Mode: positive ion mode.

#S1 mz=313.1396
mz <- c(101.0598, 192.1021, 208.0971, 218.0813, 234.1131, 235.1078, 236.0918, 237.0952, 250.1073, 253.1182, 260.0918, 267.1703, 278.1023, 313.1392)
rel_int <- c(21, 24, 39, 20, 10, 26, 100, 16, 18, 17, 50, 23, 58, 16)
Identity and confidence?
Ion C14H21N2O6+, likely [M+H]+ of C14H20N2O6; structure open. It comes off at 1.4 min.
Peaks: 313.1392: C14H21N2O6+ precursor; 278.1023: C14H16NO5+ (H2O + NH3 lost); 260.0918: C14H14NO4+ (2 H2O + NH3 lost); 253.1182: C12H17N2O4+ (C2H4O2 lost); 250.1073: C13H16NO4+ (CH5NO2 lost); 236.0918: C12H14NO4+ (C2H7NO2 lost); 235.1078: C12H15N2O3+ (C2H6O3 lost); 234.1131: C13H16NO3+ (CH5NO3 lost); 218.0813: C12H12NO3+ (C2H9NO3 lost); 208.0971: C11H14NO3+; 192.1021: C11H14NO2+; 101.0598: C5H9O2+

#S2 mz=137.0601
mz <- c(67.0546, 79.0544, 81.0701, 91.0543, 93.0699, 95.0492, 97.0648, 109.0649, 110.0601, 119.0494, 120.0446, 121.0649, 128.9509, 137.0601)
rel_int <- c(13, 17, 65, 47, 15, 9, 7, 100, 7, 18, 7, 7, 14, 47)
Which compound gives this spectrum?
Composition C8H9O2+; not identified further. It comes off at 1.4 min.
Peaks: 137.0601: C8H9O2+ precursor; 119.0494: C8H7O+ (H2O lost); 109.0649: C7H9O+ (CO lost); 95.0492: C6H7O+ (C2H2O lost); 93.0699: C7H9+ (CO2 lost); 91.0543: C7H7+ (CH2O2 lost); 81.0701: C6H9+ (C2O2 lost); 79.0544: C6H7+ (C2H2O2 lost); 67.0546: C5H7+ (C3H2O2 lost)

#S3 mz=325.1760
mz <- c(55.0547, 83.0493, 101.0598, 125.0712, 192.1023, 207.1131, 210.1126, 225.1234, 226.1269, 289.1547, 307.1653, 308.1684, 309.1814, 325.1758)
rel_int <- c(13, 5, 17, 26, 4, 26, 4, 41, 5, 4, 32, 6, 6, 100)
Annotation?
Best ion formula, uncertain: C16H25N2O5+. It comes off at 1.4 min.
Peaks: 325.1758: C16H25N2O5+ precursor; 307.1653: C16H23N2O4+ (H2O lost); 289.1547: C16H21N2O3+ (2 H2O lost); 225.1234: C11H17N2O3+; 210.1126: C11H16NO3+; 207.1131: C11H15N2O2+; 192.1023: C11H14NO2+; 125.0712: C6H9N2O+; 101.0598: C5H9O2+; 83.0493: C5H7O+; 55.0547: C4H7+

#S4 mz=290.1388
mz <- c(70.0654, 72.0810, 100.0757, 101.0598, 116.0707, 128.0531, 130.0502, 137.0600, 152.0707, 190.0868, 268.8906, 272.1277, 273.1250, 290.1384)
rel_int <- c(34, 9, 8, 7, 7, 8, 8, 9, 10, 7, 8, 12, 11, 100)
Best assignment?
Composition C16H20NO4+; not identified further. It comes off at 1.4 min.
Peaks: 290.1384: C16H20NO4+ precursor; 272.1277: C16H18NO3+ (H2O lost); 190.0868: C11H12NO2+; 152.0707: C8H10NO2+; 137.0600: C8H9O2+; 130.0502: C5H8NO3+; 116.0707: C5H10NO2+; 101.0598: C5H9O2+; 100.0757: C5H10NO+; 72.0810: C4H10N+; 70.0654: C4H8N+
Possible structures for C16H19NO4 [M+H]+ (probability): 7% Pseudolycorine, COc1cc2c(cc1O)C1C(O)C(O)C=C3CCN(C2)C31; 3% COc1cc(CNCCc2ccc(O)c(O)c2)ccc1O; 90% not listed

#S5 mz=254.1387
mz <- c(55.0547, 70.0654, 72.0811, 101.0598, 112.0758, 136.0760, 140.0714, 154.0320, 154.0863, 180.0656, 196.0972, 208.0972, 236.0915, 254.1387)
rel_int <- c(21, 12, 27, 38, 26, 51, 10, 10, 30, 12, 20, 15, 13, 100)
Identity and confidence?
Composition C13H20NO4+; not identified further. It comes off at 1.4 min.
Peaks: 254.1387: C13H20NO4+ precursor; 208.0972: C11H14NO3+ (C2H6O lost); 196.0972: C10H14NO3+ (C3H6O lost); 180.0656: C9H10NO3+ (C4H10O lost); 154.0863: C8H12NO2+; 140.0714: C7H10NO2+; 136.0760: C8H10NO+; 112.0758: C6H10NO+; 101.0598: C5H9O2+; 72.0811: C4H10N+; 70.0654: C4H8N+; 55.0547: C4H7+

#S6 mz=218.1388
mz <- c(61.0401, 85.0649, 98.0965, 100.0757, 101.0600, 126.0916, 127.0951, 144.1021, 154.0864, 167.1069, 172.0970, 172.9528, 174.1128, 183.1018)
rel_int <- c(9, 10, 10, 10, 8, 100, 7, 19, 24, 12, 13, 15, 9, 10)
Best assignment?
Composition C10H20NO4+; not identified further. It comes off at 1.4 min.
Peaks: 183.1018: C10H15O3+ (H2O + NH3 lost); 174.1128: C8H16NO3+ (C2H4O lost); 172.0970: C8H14NO3+ (C2H6O lost); 154.0864: C8H12NO2+ (C2H8O2 lost); 144.1021: C7H14NO2+ (C3H6O2 lost); 126.0916: C7H12NO+ (C3H8O3 lost); 101.0600: C5H9O2+; 100.0757: C5H10NO+; 98.0965: C6H12N+; 85.0649: C5H9O+

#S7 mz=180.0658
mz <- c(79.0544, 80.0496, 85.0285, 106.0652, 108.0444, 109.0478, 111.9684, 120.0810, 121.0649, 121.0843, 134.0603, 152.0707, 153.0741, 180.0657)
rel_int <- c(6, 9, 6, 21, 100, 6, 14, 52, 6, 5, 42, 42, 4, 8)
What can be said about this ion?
Composition C9H10NO3+; not identified further. It comes off at 1.5 min.
Peaks: 180.0657: C9H10NO3+ precursor; 152.0707: C8H10NO2+ (CO lost); 134.0603: C8H8NO+ (CH2O2 lost); 121.0649: C8H9O+ (CHNO2 lost); 108.0444: C6H6NO+ (C3H4O2 lost); 106.0652: C7H8N+ (C2H2O3 lost); 85.0285: C4H5O2+ (C5H5NO lost); 80.0496: C5H6N+; 79.0544: C6H7+

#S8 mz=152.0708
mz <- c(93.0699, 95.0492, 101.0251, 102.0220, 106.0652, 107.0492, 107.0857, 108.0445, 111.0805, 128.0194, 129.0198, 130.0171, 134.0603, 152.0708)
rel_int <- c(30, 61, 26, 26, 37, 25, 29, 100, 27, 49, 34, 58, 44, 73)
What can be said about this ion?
Composition C8H10NO2+; not identified further. May be an in-source fragment. It comes off at 1.5 min.
Peaks: 152.0708: C8H10NO2+ precursor; 134.0603: C8H8NO+ (H2O lost); 108.0445: C6H6NO+ (C2H4O lost); 107.0492: C7H7O+ (CH3NO lost); 106.0652: C7H8N+ (CH2O2 lost); 95.0492: C6H7O+ (C2H3NO lost); 93.0699: C7H9+ (CHNO2 lost)

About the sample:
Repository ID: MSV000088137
